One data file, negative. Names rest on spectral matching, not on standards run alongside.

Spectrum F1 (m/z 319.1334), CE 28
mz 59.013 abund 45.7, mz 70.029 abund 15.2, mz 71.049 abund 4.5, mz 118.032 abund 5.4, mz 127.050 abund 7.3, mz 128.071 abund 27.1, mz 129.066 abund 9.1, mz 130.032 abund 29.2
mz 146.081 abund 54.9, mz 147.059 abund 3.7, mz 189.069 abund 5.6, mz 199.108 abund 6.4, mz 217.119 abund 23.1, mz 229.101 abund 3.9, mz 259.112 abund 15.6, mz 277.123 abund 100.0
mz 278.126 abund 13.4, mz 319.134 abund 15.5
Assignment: The ion is C13H23N2O5S-. Class: Carboxylic acids and derivatives.
Fragment ions: 59.013 = C2H3O2- | 70.029 = C3H4NO- | 71.049 = C4H7O- | 118.032 = C4H8NOS- | 127.050 = C5H7N2O2- loss of C8H16O3S | 128.071 = C6H10NO2- loss of C7H13NO3S | 129.066 = C5H9N2O2- loss of C8H14O3S | 130.032 = C5H8NOS- loss of C8H15NO4 | 146.081 = C6H12NO3- loss of C7H11NO2S | 189.069 = C7H13N2O2S- loss of C6H10O3 | 199.108 = C9H15N2O3- loss of C4H8O2S | 217.119 = C9H17N2O4- loss of C4H6OS | 259.112 = C11H19N2O3S- loss of C2H4O2 | 277.123 = C11H21N2O4S- loss of C2H2O | 319.134 = C13H23N2O5S- precursor

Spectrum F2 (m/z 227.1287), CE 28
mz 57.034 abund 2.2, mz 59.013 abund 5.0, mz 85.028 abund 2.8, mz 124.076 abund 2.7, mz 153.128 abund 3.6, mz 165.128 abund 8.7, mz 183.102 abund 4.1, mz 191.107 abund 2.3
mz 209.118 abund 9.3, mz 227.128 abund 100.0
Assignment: Ion C12H19O4-, likely [M-H]- of C12H20O4; structure open.
Fragment ions: 57.034 = C3H5O- loss of C9H14O3 | 59.013 = C2H3O2- loss of C10H16O2 | 85.028 = C4H5O2- loss of C8H14O2 | 153.128 = C10H17O- loss of C2H2O3 | 165.128 = C11H17O- loss of CH2O3 | 183.102 = C10H15O3- loss of C2H4O | 191.107 = C12H15O2- loss of 2 H2O | 209.118 = C12H17O3- loss of H2O | 227.128 = C12H19O4- precursor

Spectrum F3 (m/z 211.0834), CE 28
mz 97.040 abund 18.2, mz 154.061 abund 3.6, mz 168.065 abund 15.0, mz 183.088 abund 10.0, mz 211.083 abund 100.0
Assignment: Ion C8H11N4O3-, likely [M-H]- of C8H12N4O3; structure open.
Candidates for C8H12N4O3 [M-H]-, with the chance of each: CN(C=O)c1c(N)n(C)c(=O)n(C)c1=O (0.30) | 8-hydroxy-1,3,7-trimethyl-8,9-dihydropurine-2,6-dione, CN1c2c(n(C)c(=O)n(C)c2=O)NC1O (0.04) | none of these (0.66)
Fragment ions: 97.040 = C4H5N2O- loss of C4H6N2O2 | 168.065 = C6H8N4O2-• | 183.088 = C7H11N4O2- loss of CO | 211.083 = C8H11N4O3- precursor

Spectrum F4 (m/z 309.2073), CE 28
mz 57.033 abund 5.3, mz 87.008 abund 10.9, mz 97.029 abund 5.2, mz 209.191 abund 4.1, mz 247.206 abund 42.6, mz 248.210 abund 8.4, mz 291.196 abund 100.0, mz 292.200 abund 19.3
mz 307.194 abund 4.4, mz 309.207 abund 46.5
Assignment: Ion C18H29O4-, likely [M-H]- of C18H30O4; structure open. Class: Fatty Acyls.
Fragment ions: 87.008 = C3H3O3- | 97.029 = C5H5O2- | 209.191 = C14H25O- loss of C4H4O3 | 247.206 = C17H27O- loss of CH2O3 | 291.196 = C18H27O3- loss of H2O | 309.207 = C18H29O4- precursor

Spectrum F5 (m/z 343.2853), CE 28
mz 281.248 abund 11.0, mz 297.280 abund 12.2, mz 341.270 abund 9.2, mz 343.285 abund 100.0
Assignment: The ion is C20H39O4-. Class: Fatty Acyls.
Fragment ions: 281.248 = C18H33O2- loss of C2H6O2 | 297.280 = C19H37O2- loss of CH2O2 | 343.285 = C20H39O4- precursor

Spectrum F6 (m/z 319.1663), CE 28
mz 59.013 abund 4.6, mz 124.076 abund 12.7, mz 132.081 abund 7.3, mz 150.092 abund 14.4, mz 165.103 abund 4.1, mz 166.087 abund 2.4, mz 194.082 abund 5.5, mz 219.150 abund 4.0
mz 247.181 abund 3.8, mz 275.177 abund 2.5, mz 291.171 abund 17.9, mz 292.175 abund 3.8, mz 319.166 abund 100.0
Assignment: Ion C17H23N2O4-, likely [M-H]- of C17H24N2O4; structure open.
Candidates for C17H24N2O4 [M-H]-, with the chance of each: N,1-dicyclohexyl-2,4,5-trioxopyrrolidine-3-carboxamide, O=C(NC1CCCCC1)C1C(=O)C(=O)N(C2CCCCC2)C1=O (0.18) | none of these (0.82)
Fragment ions: 59.013 = C2H3O2- | 124.076 = C7H10NO- loss of C10H13NO3 | 132.081 = C9H10N- loss of C8H13NO4 | 150.092 = C9H12NO- loss of C8H11NO3 | 165.103 = C9H13N2O- loss of C8H10O3 | 166.087 = C9H12NO2- loss of C8H11NO2 | 194.082 = C10H12NO3- loss of C7H11NO | 219.150 = C13H19N2O- loss of C4H4O3 | 247.181 = C15H23N2O- loss of C2O3 | 275.177 = C16H23N2O2- loss of CO2 | 291.171 = C16H23N2O3- loss of CO | 319.166 = C17H23N2O4- precursor

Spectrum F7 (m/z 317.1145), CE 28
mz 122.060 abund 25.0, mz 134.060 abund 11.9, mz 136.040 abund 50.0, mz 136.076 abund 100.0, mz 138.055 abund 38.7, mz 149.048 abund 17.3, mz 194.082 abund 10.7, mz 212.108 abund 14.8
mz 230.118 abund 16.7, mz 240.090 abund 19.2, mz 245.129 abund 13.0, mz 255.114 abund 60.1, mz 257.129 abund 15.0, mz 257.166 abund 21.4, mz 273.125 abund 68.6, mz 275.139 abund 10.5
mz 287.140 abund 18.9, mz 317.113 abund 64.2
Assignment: Ion C16H17N2O5-, likely [M-H]- of C16H18N2O5; structure open.
Candidates for C16H18N2O5 [M-H]-, with the chance of each: C=CC1=C(C)C(=O)NC1(O)C=C1NC(=O)C(CCC(=O)O)=C1C (0.16) | C=CC1=C(C)C(O)(C=C2NC(=O)C(CCC(=O)O)=C2C)NC1=O (0.11) | C=CC1=C(C)C(=CC2(O)NC(=O)C(CCC(=O)O)=C2C)NC1=O (0.05) | none of these (0.68)
Fragment ions: 122.060 = C7H8NO- loss of C9H9NO4 | 134.060 = C8H8NO- loss of C8H9NO4 | 136.040 = C7H6NO2- loss of C9H11NO3 | 136.076 = C8H10NO- loss of C8H7NO4 | 138.055 = C7H8NO2- loss of C9H9NO3 | 149.048 = C8H7NO2-• | 194.082 = C10H12NO3- loss of C6H5NO2 | 212.108 = C14H14NO- loss of C2H3NO4 | 230.118 = C14H16NO2- loss of C2HNO3 | 240.090 = C14H12N2O2-• | 245.129 = C14H17N2O2- loss of C2O3 | 255.114 = C15H15N2O2- loss of CH2O3 | 273.125 = C15H17N2O3- loss of CO2 | 317.113 = C16H17N2O5- precursor

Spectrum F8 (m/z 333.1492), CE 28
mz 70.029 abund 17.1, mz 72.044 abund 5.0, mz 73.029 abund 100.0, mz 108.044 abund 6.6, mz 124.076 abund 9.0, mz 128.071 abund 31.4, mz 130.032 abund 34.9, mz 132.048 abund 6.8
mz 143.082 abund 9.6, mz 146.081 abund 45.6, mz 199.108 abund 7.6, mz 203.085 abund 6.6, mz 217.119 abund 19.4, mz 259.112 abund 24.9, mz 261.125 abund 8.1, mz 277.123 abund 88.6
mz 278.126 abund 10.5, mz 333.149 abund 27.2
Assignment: The ion is C14H25N2O5S-.
Fragment ions: 70.029 = C3H4NO- | 72.044 = C3H6NO- | 73.029 = C3H5O2- | 108.044 = C6H6NO- | 124.076 = C7H10NO- | 128.071 = C6H10NO2- | 130.032 = C5H8NOS- | 132.048 = C5H10NOS- | 143.082 = C6H11N2O2- loss of C8H14O3S | 146.081 = C6H12NO3- loss of C8H13NO2S | 199.108 = C9H15N2O3- loss of C5H10O2S | 203.085 = C8H15N2O2S- loss of C6H10O3 | 217.119 = C9H17N2O4- loss of C5H8OS | 259.112 = C11H19N2O3S- loss of C3H6O2 | 277.123 = C11H21N2O4S- loss of C3H4O | 333.149 = C14H25N2O5S- precursor

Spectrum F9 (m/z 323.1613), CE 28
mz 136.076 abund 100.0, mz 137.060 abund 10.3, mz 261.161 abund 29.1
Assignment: The ion is C16H23N2O5-.
Fragment ions: 136.076 = C8H10NO- loss of C8H13NO4 | 137.060 = C8H9O2- loss of C8H14N2O3 | 261.161 = C15H21N2O2- loss of CH2O3

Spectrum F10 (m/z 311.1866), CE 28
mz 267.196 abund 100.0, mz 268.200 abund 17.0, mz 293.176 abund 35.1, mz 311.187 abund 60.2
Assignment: Ion C17H27O5-, likely [M-H]- of C17H28O5; structure open.
Candidates for C17H28O5 [M-H]-, with the chance of each: 11-(2-hydroxy-3,4-dimethyl-5-oxofuran-2-yl)undecanoic acid, CC1=C(C)C(O)(CCCCCCCCCCC(=O)O)OC1=O (0.35) | none of these (0.65)
Fragment ions: 267.196 = C16H27O3- loss of CO2 | 293.176 = C17H25O4- loss of H2O | 311.187 = C17H27O5- precursor

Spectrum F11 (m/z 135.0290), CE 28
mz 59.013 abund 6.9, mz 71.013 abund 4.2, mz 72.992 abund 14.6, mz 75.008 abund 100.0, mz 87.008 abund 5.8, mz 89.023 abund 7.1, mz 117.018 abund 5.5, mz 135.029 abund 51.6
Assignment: The ion is C4H7O5-. Class: Organooxygen compounds.
Fragment ions: 59.013 = C2H3O2- loss of C2H4O3 | 71.013 = C3H3O2- loss of CH2O2 + H2O | 72.992 = C2HO3- loss of C2H6O2 | 75.008 = C2H3O3- loss of C2H4O2 | 87.008 = C3H3O3- loss of CH4O2 | 89.023 = C3H5O3- loss of CH2O2 | 117.018 = C4H5O4- loss of H2O | 135.029 = C4H7O5- precursor

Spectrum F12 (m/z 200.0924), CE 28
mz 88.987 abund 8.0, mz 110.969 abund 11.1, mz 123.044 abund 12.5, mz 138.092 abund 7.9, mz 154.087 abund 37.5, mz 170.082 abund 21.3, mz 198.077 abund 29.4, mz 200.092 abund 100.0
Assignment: The ion is C9H14NO4-.
Fragment ions: 123.044 = C7H7O2- loss of C2H7NO2 | 138.092 = C8H12NO- loss of CH2O3 | 154.087 = C8H12NO2- loss of CH2O2 | 170.082 = C8H12NO3- loss of CH2O | 200.092 = C9H14NO4- precursor

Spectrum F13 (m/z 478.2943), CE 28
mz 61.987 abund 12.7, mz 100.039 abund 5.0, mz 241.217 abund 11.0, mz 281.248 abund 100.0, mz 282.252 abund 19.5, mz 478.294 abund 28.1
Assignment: The ion is C23H45NO7P-. Class: Glycerophospholipids.
Fragment ions: 100.039 = C4H6NO2- | 241.217 = C15H29O2- | 281.248 = C18H33O2- loss of C5H12NO5P | 478.294 = C23H45NO7P- precursor

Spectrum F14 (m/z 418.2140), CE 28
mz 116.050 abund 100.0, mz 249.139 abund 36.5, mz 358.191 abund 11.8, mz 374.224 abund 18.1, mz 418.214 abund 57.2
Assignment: The ion is C25H28N3O3-.
Fragment ions: 116.050 = C8H6N- | 249.139 = C17H17N2- loss of C8H11NO3 | 358.191 = C23H24N3O- loss of C2H4O2 | 374.224 = C24H28N3O- loss of CO2 | 418.214 = C25H28N3O3- precursor

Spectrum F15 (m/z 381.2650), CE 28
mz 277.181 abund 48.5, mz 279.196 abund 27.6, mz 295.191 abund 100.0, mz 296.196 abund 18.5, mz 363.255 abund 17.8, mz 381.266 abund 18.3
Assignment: Ion C22H37O5-, likely [M-H]- of C22H38O5; structure open. Class: Fatty Acyls.
Fragment ions: 277.181 = C17H25O3- loss of C5H12O2 | 279.196 = C17H27O3- loss of C5H10O2 | 295.191 = C17H27O4- loss of C5H10O | 363.255 = C22H35O4- loss of H2O | 381.266 = C22H37O5- precursor

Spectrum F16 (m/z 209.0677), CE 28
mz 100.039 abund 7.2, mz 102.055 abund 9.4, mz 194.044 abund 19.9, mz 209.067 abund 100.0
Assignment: Ion C8H9N4O3-, likely [M-H]- of C8H10N4O3; structure open.
Candidates for C8H10N4O3 [M-H]-, with the chance of each: 1,3,7-trimethyluric acid, Cn1c(=O)c2c(nc(O)n2C)n(C)c1=O (0.43) | 1,3,9-trimethyluric acid, Cn1c(=O)c2[nH]c(=O)n(C)c2n(C)c1=O (0.07) | none of these (0.50)
Fragment ions: 194.044 = C7H6N4O3-• | 209.067 = C8H9N4O3- precursor

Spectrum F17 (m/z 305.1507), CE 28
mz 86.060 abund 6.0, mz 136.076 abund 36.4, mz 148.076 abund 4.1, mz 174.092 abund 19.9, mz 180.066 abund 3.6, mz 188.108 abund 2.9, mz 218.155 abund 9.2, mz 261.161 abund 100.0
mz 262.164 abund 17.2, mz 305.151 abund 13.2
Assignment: Ion C16H21N2O4-, likely [M-H]- of C16H22N2O4; structure open.
Fragment ions: 86.060 = C4H8NO- | 136.076 = C8H10NO- loss of C8H11NO3 | 148.076 = C9H10NO- loss of C7H11NO3 | 174.092 = C11H12NO- loss of C5H9NO3 | 218.155 = C14H20NO- loss of C2HNO3 | 261.161 = C15H21N2O2- loss of CO2 | 305.151 = C16H21N2O4- precursor

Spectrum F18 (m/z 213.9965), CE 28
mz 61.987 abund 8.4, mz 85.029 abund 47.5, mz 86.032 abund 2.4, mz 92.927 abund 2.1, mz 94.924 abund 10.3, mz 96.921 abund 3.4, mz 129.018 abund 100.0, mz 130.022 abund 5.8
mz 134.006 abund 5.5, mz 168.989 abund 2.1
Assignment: Unknown.

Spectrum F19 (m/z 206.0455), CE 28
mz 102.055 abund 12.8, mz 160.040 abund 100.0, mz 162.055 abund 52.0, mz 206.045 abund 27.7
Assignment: The ion is C10H8NO4-.
Fragment ions: 160.040 = C9H6NO2- loss of CH2O2 | 162.055 = C9H8NO2- loss of CO2 | 206.045 = C10H8NO4- precursor

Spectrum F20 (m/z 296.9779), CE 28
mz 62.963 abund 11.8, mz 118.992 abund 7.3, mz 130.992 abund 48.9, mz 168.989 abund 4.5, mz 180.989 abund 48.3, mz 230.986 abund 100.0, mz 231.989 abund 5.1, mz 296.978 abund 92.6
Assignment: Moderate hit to PFAS class 9-2, OC(F)(F)C(F)(F)C(F)(F)C(F)=C(F)C(F)(F)F; C6HF11O as [M-H]-. The formula is firmer than the structure. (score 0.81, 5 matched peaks).
